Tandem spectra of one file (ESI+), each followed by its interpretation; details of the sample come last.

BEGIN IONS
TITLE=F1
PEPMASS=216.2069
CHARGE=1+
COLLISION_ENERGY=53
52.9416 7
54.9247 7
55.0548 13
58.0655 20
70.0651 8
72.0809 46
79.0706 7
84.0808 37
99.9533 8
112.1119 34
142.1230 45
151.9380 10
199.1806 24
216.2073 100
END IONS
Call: C11H26N3O+; most likely C11H25N3O as [M+H]+. No structure assigned. Observed at 1053 s.
Ranked candidates for C11H25N3O [M+H]+: 0.08 CC(C)C(=O)NCCCCNCCCN (in silico); 0.04 CCCC(=O)NCCCCNCCCN (in silico); 0.88 something else
Peaks: 55.0548 C4H7+ (C7H19N3O lost); 58.0655 C3H8N+ (C8H18N2O lost); 70.0651 C4H8N+ (C7H18N2O lost); 72.0809 C4H10N+ (C7H16N2O lost); 84.0808 C5H10N+ (C6H16N2O lost); 112.1119 C7H14N+ (C4H12N2O lost); 142.1230 C8H16NO+ (C3H10N2 lost); 199.1806 C11H23N2O+ (NH3 lost); 216.2073 C11H26N3O+ (precursor)

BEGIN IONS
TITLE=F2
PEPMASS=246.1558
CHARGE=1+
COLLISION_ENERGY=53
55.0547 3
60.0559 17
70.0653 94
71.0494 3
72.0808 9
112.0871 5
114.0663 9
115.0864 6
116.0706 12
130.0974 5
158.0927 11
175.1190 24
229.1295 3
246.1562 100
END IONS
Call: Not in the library, but it fragments like Valylarginine (CC(C)C(N)C(=O)NC(CCCN=C(N)N)C(=O)O) offset by -28.0313 = -C2H4. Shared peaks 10, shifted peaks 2. That gives C9H19N5O3 ([M+H]+). The formula is firmer than the structure. Observed at 1072 s.
Peaks: 55.0547 C4H7+ (C5H13N5O3 lost); 70.0653 C4H8N+ (C5H12N4O3 lost); 72.0808 C4H10N+ (C5H10N4O3 lost); 112.0871 C5H10N3+ (C4H10N2O3 lost); 114.0663 C4H8N3O+ (C5H12N2O2 lost); 115.0864 C5H11N2O+ (C4H9N3O2 lost); 116.0706 C5H10NO2+ (C4H10N4O lost); 130.0974 C5H12N3O+ (C4H8N2O2 lost); 158.0927 C6H12N3O2+ (C3H8N2O lost); 175.1190 C6H15N4O2+ (C3H5NO lost); 229.1295 C9H17N4O3+ (NH3 lost); 246.1562 C9H20N5O3+ (precursor)

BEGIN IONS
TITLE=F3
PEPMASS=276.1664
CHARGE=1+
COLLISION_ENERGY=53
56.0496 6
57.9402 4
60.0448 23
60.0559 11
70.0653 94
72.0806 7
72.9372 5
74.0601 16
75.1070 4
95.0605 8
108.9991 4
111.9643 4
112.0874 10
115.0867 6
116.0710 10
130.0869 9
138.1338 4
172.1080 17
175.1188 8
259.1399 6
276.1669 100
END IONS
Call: C10H22N5O4+; most likely C10H21N5O4 as [M+H]+. No structure assigned. Class: Carboxylic acids and derivatives. Observed at 1079 s.
Peaks: 56.0496 C3H6N+; 60.0448 C2H6NO+; 70.0653 C4H8N+; 72.0806 C4H10N+; 74.0601 C3H8NO+; 95.0605 C5H7N2+ (C5H15N3O4 lost); 112.0874 C5H10N3+ (C5H12N2O4 lost); 115.0867 C5H11N2O+ (C5H11N3O3 lost); 116.0710 C5H10NO2+ (C5H12N4O2 lost); 130.0869 C6H12NO2+ (C4H10N4O2 lost); 172.1080 C7H14N3O2+ (C3H8N2O2 lost); 175.1188 C6H15N4O2+ (C4H7NO2 lost); 259.1399 C10H19N4O4+ (NH3 lost); 276.1669 C10H22N5O4+ (precursor)

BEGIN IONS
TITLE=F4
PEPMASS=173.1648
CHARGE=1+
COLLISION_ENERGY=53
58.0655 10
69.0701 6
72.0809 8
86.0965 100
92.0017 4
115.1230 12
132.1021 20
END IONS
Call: C9H21N2O+; most likely C9H20N2O as [M+H]+. No structure assigned. Observed at 1079 s.
Ranked candidates for C9H20N2O [M+H]+: 0.28 CC(=O)CC(C)NCCCCN; 0.72 something else
Peaks: 58.0655 C3H8N+ (C6H13NO lost); 69.0701 C5H9+ (C4H12N2O lost); 72.0809 C4H10N+ (C5H11NO lost); 86.0965 C5H12N+ (C4H9NO lost); 115.1230 C6H15N2+ (C3H6O lost)

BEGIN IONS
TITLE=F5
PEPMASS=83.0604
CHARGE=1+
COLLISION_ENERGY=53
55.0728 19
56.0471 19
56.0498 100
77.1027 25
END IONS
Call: Ion formula C4H7N2+; adduct and structure open. May be an in-source fragment. Observed at 1204 s.
Peaks: 56.0498 C3H6N+ (HCN lost)

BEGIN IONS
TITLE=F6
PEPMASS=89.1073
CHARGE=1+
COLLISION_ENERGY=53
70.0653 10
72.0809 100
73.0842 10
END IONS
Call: Ion formula C4H13N2+; adduct and structure open. Observed at 1304 s.
Ranked candidates for C4H12N2 [M+H]+: 0.49 1,1-Dimethylethylenediamine, CN(C)CCN; 0.07 Putrescine, NCCCCN; 0.44 something else
Peaks: 72.0809 C4H10N+ (NH3 lost)

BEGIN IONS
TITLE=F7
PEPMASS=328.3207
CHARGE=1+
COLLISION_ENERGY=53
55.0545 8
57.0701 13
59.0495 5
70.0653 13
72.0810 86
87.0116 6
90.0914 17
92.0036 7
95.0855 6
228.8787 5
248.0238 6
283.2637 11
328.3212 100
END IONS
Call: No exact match. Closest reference: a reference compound, CCCCCCCCCCCCCCCC(=O)NC(C(=O)O)C(C)C ([M+H]+ 356.3159), shifted by -27.9949 (-CO). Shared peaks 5, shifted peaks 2. Formula C20H41NO2, [M+H]+. The scaffold is a hypothesis. Observed at 1445 s.
Peaks: 55.0545 C4H7+; 57.0701 C4H9+; 59.0495 C3H7O+; 70.0653 C4H8N+; 72.0810 C4H10N+; 90.0914 C4H12NO+; 95.0855 C7H11+; 328.3212 C20H42NO2+ (precursor)

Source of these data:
Source: Mus musculus
Instrument: Thermo Q Exactive Orbitrap
Material: duodenum intestinal content
Dose: 3 µg per mouse
Treatment: intracerebroventricular leptin
Time: 4 h after injection
Run details: chromatography: HILIC; Merck SeQuant ZIC-HILIC (150 x 2.1 mm, 5 µm); treatment group: Leptin
Study: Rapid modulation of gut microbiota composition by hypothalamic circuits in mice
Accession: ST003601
